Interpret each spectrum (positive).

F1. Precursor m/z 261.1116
Abundant:
187.039 [C11H7O3+ (C4H10O lost)], 75.026, 225.091 [C15H13O2+ (2 H2O lost)], 243.101 [C15H15O3+ (H2O lost)]
Less abundant:
201.055 [C12H9O3+ (C3H8O lost)], 113.964, 258.151, 261.109 [C15H17O4+ (precursor)], 159.044 [C10H7O2+], 183.044 [C12H7O2+ (C3H10O2 lost)]
What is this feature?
Likely formula C15H16O4 ([M+H]+, ion C15H17O4+). Estimated probability 0.98. It comes off at 11.1 min.

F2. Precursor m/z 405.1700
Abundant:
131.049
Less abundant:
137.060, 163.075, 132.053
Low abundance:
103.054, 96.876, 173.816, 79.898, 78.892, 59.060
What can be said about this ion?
Unknown. It comes off at 10.6 min.

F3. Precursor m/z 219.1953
Abundant:
89.060, 57.070 [C4H9+]
Less abundant:
55.054 [C4H7+], 145.101, 131.049, 159.043, 161.132, 201.164, 201.018, 83.085 [C6H11+]
Which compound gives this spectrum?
Likely formula C12H26O3 ([M+H]+, ion C12H27O3+). Class: Organooxygen compounds. Estimated probability 0.96. It comes off at 10.6 min.

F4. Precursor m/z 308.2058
Abundant:
117.055 [C5H9O3+], 73.065 [C4H9O+]
Less abundant:
55.055 [C4H7+], 63.008 [CH3O3+], 89.059 [C4H9O2+]
Low abundance:
179.055 [C6H11O6+], 213.090
Identity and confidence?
Likely formula C14H26O6 ([M+NH4]+, ion C14H30NO6+). Estimated probability 0.99. It comes off at 10.9 min.
Candidates for C14H26O6 [M+NH4]+, with the chance of each: CC(OC(=O)OC(C)(C)C)C(C)OC(=O)OC(C)(C)C, p=0.11; CC(C)(C)OC(=O)OCCCCOC(=O)OC(C)(C)C (in silico), p=0.08; butan-2-yl 3-butan-2-yloxycarbonyloxybutan-2-yl carbonate, CCC(C)OC(=O)OC(C)C(C)OC(=O)OC(C)CC, p=0.04; none of these, p=0.77

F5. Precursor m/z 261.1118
Abundant:
187.039 [C11H7O3+ (C4H10O lost)], 243.101 [C15H15O3+ (H2O lost)]
Less abundant:
75.026, 225.091 [C15H13O2+ (2 H2O lost)], 201.055 [C12H9O3+ (C3H8O lost)], 159.044 [C10H7O2+], 183.044 [C12H7O2+ (C3H10O2 lost)], 258.151, 197.097 [C14H13O+ (CH2O2 + H2O lost)]
Low abundance:
133.029 [C8H5O2+]
Best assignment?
Ion formula C15H17O4+; adduct and structure open. Estimated probability 1.00. It comes off at 10.7 min.

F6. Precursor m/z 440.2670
Abundant:
180.980 [C4H5O6S+], 99.008 [C4H3O3+], 71.085 [C5H11+]
Less abundant:
57.070 [C4H9+], 101.023 [C4H5O3+], 117.018 [C4H5O4+], 198.991 [C4H7O7S+], 221.907, 336.022
Low abundance:
408.048
Annotation?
C20H38O7S, [M+NH4]+: Docusate or an isomer (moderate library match). CCCCC(CC)COC(=O)CC(C(=O)OCC(CC)CCCC)S(=O)(=O)O. Belongs to Fatty Acyls. It comes off at 11.7 min.

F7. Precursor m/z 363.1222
Abundant:
307.060 [C18H11O5+ (C4H8 lost)], 303.101 [C20H15O3+ (C2H4O2 lost)]
Less abundant:
289.085 [C19H13O3+ (C3H6O2 lost)], 331.096 [C21H15O4+ (CH4O lost)], 313.085 [C21H13O3+ (CH6O2 lost)], 308.065, 327.100 [C22H15O3+ (2 H2O lost)], 345.111 [C22H17O4+ (H2O lost)], 75.026, 285.091 [C20H13O2+ (C2H6O3 lost)]
Which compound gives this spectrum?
Ion formula C22H19O5+; adduct and structure open. Estimated probability 0.93. It comes off at 10.7 min.

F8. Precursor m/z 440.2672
Abundant:
180.980 [C4H5O6S+], 99.008 [C4H3O3+], 71.085 [C5H11+], 57.070 [C4H9+], 101.023 [C4H5O3+]
Less abundant:
198.991 [C4H7O7S+], 117.018 [C4H5O4+], 358.149
Low abundance:
228.832, 153.061
Best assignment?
Formula C20H38O7S, ion [M+NH4]+. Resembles Docusate (CCCCC(CC)COC(=O)CC(C(=O)OCC(CC)CCCC)S(=O)(=O)O) but not peak for peak; possibly an isomer. It comes off at 11.1 min.

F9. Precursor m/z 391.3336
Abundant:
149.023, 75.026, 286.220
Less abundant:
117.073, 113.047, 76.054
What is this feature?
Not annotated. It comes off at 11.8 min.

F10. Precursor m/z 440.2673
Abundant:
180.980 [C4H5O6S+], 99.007 [C4H3O3+], 71.086 [C5H11+], 57.070 [C4H9+]
Less abundant:
101.023 [C4H5O3+], 117.018 [C4H5O4+], 198.990 [C4H7O7S+], 68.052, 85.905
What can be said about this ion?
Ion formula C20H42NO7S+; adduct and structure open. Estimated probability 0.99. It comes off at 12.4 min.

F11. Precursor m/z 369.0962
Abundant:
135.044 [C8H7O2+], 149.023 [C8H5O3+], 173.060 [C11H9O2+]
Less abundant:
219.064 [C12H11O4+], 189.054 [C11H9O3+], 161.059 [C10H9O2+], 201.054 [C12H9O3+], 143.049 [C10H7O+], 191.070 [C11H11O3+], 177.054 [C10H9O3+]
What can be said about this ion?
Likely formula C20H16O7 ([M+H]+, ion C20H17O7+). Class: Furanoid lignans. Estimated probability 0.92. It comes off at 10.6 min.
Candidates, with the chance of each: Gmelanone, O=C1C2COC1(c1ccc3c(c1)OCO3)COC2c1ccc2c(c1)OCO2 as [M+H]+, p=0.11; Arboreol, OC1(c2ccc3c(c2)OCO3)OCC2C(c3ccc4c(c3)OCO4)OCC21O as [M+H-H2O]+, p=0.06; none of these, p=0.83

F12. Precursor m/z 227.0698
Abundant:
227.070 [C14H11O3+ (precursor)]
Less abundant:
185.059 [C12H9O2+ (C2H2O lost)], 209.060 [C14H9O2+ (H2O lost)], 181.064 [C13H9O+ (CH2O2 lost)], 157.065 [C11H9O+ (C3H2O2 lost)], 209.095
Low abundance:
199.111, 171.080 [C12H11O+ (C2O2 lost)], 199.075 [C13H11O2+ (CO lost)], 186.221
What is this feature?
Likely formula C14H10O3 ([M+H]+, ion C14H11O3+). Estimated probability 0.92. It comes off at 10.7 min.
Candidates for C14H10O3 [M+H]+, with the chance of each: Dithranol, O=C1c2c(O)cccc2Cc2cccc(O)c21, p=0.46; 4-methyl-2H-benzo[g]chromene-5,10-dione, CC1=CCOC2=C1C(=O)c1ccccc1C2=O, p=0.04; none of these, p=0.50

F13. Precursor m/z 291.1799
Abundant:
117.055 [C5H9O3+], 55.055 [C4H7+]
Less abundant:
73.065 [C4H9O+], 63.008 [CH3O3+], 137.133 [C10H17+], 214.094
Low abundance:
89.059 [C4H9O2+], 187.039, 213.091, 196.084
Best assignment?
Likely formula C14H26O6 ([M+H]+, ion C14H27O6+). Estimated probability 0.92. It comes off at 10.9 min.
Candidates for C14H26O6 [M+H]+, with the chance of each: CC(OC(=O)OC(C)(C)C)C(C)OC(=O)OC(C)(C)C, p=0.08; CC(C)COC(=O)OC(C)C(C)OC(=O)OCC(C)C, p=0.04; butan-2-yl 3-butan-2-yloxycarbonyloxybutan-2-yl carbonate, CCC(C)OC(=O)OC(C)C(C)OC(=O)OC(C)CC, p=0.04; none of these, p=0.84

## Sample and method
Organisms in the study include: Bacteria, Fungi
Acquired on: Q Exactive Plus
Sample: material: wood shavings extract; method: reverse phase LC-MS/MS, Q Exactive Plus; extract: 50% methanol soak
Data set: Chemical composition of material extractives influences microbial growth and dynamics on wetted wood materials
Tags: metabolomics, built environment, wood
Repository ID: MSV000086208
